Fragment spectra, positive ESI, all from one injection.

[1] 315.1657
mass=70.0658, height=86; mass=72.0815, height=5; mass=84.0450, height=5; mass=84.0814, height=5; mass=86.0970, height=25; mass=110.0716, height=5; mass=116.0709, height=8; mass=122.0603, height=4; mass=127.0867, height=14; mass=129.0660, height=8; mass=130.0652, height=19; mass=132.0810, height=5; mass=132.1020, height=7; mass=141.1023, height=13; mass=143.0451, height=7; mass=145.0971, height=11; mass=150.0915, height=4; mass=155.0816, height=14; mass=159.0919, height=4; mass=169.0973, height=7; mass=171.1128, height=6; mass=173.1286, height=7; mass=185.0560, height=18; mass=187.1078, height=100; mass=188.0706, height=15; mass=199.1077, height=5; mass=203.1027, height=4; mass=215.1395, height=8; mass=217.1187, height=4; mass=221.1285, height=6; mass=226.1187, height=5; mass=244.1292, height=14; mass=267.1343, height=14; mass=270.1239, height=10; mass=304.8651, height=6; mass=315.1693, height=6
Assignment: Likely formula C13H22N4O5 ([M+H]+, ion C13H23N4O5+). Retention time: 4.2 min. CE 35.
Ranked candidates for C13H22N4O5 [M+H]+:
  9% CC(NC(=O)C1CCCN1C(=O)C(C)NC(=O)CN)C(=O)O
  3% CC(N)C(=O)NCC(=O)N1CCCC1C(=O)NC(C)C(=O)O (in silico)
  88% something else
Peak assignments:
  70.0658: C4H8N+
  72.0815: C4H10N+
  84.0450: C4H6NO+
  84.0814: C5H10N+
  86.0970: C5H12N+
  110.0716: C5H8N3+
  116.0709: C5H10NO2+ (loss of C8H13N3O3)
  127.0867: C6H11N2O+ (loss of C7H12N2O4)
  129.0660: C5H9N2O2+ (loss of C8H14N2O3)
  130.0652: C9H8N+ (loss of C4H15N3O5)
  132.0810: C9H10N+ (loss of C4H13N3O5)
  132.1020: C6H14NO2+ (loss of C7H9N3O3)
  141.1023: C7H13N2O+ (loss of C6H10N2O4)
  143.0451: C5H7N2O3+ (loss of C8H16N2O2)
  145.0971: C6H13N2O2+ (loss of C7H10N2O3)
  155.0816: C7H11N2O2+ (loss of C6H12N2O3)
  169.0973: C8H13N2O2+ (loss of C5H10N2O3)
  171.1128: C8H15N2O2+ (loss of C5H8N2O3)
  173.1286: C8H17N2O2+ (loss of C5H6N2O3)
  185.0560: C7H9N2O4+ (loss of C6H14N2O)
  187.1078: C8H15N2O3+ (loss of C5H8N2O2)
  188.0706: C11H10NO2+ (loss of C2H13N3O3)
  199.1077: C9H15N2O3+ (loss of C4H8N2O2)
  215.1395: C10H19N2O3+ (loss of C3H4N2O2)
  221.1285: C12H17N2O2+ (loss of CH6N2O3)
  226.1187: C10H16N3O3+ (loss of C3H7NO2)
  244.1292: C10H18N3O4+ (loss of C3H5NO)
  315.1693: precursor

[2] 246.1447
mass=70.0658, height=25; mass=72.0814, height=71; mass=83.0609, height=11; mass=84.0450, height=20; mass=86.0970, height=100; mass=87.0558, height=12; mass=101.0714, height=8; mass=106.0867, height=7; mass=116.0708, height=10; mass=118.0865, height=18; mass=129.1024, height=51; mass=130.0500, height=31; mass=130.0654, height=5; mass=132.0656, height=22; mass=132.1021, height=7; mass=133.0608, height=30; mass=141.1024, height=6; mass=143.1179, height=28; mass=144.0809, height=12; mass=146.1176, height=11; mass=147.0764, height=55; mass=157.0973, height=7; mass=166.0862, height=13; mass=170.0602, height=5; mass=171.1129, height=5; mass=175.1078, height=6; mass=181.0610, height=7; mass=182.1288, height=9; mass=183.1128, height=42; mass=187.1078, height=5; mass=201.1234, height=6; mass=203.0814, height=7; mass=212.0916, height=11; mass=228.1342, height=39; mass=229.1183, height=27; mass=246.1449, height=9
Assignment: Likely formula C10H19N3O4 ([M+H]+, ion C10H20N3O4+). Class: Carboxylic acids and derivatives. Retention time: 4.2 min. CE 35.
Peak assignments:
  70.0658: C4H8N+ (loss of C6H12N2O4)
  72.0814: C4H10N+ (loss of C6H10N2O4)
  83.0609: C4H7N2+ (loss of C6H13NO4)
  84.0450: C4H6NO+ (loss of C6H14N2O3)
  86.0970: C5H12N+ (loss of C5H8N2O4)
  87.0558: C3H7N2O+ (loss of C7H13NO3)
  101.0714: C4H9N2O+ (loss of C6H11NO3)
  106.0867: C4H12NO2+ (loss of C6H8N2O2)
  116.0708: C5H10NO2+ (loss of C5H10N2O2)
  118.0865: C5H12NO2+ (loss of C5H8N2O2)
  129.1024: C6H13N2O+ (loss of C4H7NO3)
  130.0500: C5H8NO3+ (loss of C5H12N2O)
  130.0654: C9H8N+ (loss of CH12N2O4)
  132.0656: C5H10NO3+ (loss of C5H10N2O)
  132.1021: C6H14NO2+ (loss of C4H6N2O2)
  133.0608: C4H9N2O3+ (loss of C6H11NO)
  141.1024: C7H13N2O+ (loss of C3H7NO3)
  143.1179: C7H15N2O+ (loss of C3H5NO3)
  146.1176: C7H16NO2+ (loss of C3H4N2O2)
  147.0764: C5H11N2O3+ (loss of C5H9NO)
  157.0973: C7H13N2O2+ (loss of C3H7NO2)
  166.0862: C9H12NO2+ (loss of CH8N2O2)
  171.1129: C8H15N2O2+ (loss of C2H5NO2)
  175.1078: C7H15N2O3+ (loss of C3H5NO)
  182.1288: C9H16N3O+ (loss of CH2O2 + H2O)
  183.1128: C9H15N2O2+ (loss of CH5NO2)
  187.1078: C8H15N2O3+ (loss of C2H5NO)
  201.1234: C9H17N2O3+ (loss of CH3NO)
  228.1342: C10H18N3O3+ (loss of H2O)
  229.1183: C10H17N2O4+ (loss of NH3)
  246.1449: precursor

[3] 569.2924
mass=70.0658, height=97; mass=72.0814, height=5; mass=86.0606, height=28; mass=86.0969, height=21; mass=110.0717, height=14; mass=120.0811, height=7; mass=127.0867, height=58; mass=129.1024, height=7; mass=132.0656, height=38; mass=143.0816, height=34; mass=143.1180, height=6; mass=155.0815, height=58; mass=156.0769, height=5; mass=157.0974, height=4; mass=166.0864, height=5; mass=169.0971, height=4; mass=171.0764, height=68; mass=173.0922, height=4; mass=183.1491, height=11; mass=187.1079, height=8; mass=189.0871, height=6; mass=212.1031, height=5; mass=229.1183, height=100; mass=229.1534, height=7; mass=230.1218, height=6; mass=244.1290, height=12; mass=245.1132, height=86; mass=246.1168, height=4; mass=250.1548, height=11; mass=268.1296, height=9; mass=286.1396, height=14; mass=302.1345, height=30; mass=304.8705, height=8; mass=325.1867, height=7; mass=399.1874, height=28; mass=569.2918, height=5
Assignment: Likely formula C25H40N6O9 ([M+H]+, ion C25H41N6O9+). Class: Polypeptides. Retention time: 4.2 min. CE 35.
Peak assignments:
  70.0658: C4H8N+
  72.0814: C4H10N+
  86.0606: C4H8NO+
  86.0969: C5H12N+
  110.0717: C5H8N3+
  120.0811: C8H10N+
  127.0867: C6H11N2O+
  129.1024: C6H13N2O+
  132.0656: C5H10NO3+
  143.0816: C6H11N2O2+
  143.1180: C7H15N2O+
  155.0815: C7H11N2O2+
  156.0769: C6H10N3O2+
  166.0864: C9H12NO2+
  169.0971: C8H13N2O2+
  171.0764: C7H11N2O3+
  173.0922: C7H13N2O3+
  183.1491: C10H19N2O+
  187.1079: C8H15N2O3+
  189.0871: C7H13N2O4+
  212.1031: C9H14N3O3+
  229.1183: C10H17N2O4+
  244.1290: C10H18N3O4+
  245.1132: C10H17N2O5+
  250.1548: C13H20N3O2+
  268.1296: C12H18N3O4+
  286.1396: C12H20N3O5+
  302.1345: C12H20N3O6+
  399.1874: C17H27N4O7+ (loss of C8H14N2O2)
  569.2918: precursor

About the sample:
Organism: Bacteroides fragilis
Acquired on: Thermo Q-Exactive HF
Study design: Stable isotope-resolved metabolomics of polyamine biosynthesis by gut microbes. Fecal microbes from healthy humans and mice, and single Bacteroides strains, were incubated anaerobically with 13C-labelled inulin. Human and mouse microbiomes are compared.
Strain: ATCC 25285
Time: 24 h
Material: microbial cells
Treatment: 13C-labelled inulin tracer
Method: HILIC-HRMS
Title: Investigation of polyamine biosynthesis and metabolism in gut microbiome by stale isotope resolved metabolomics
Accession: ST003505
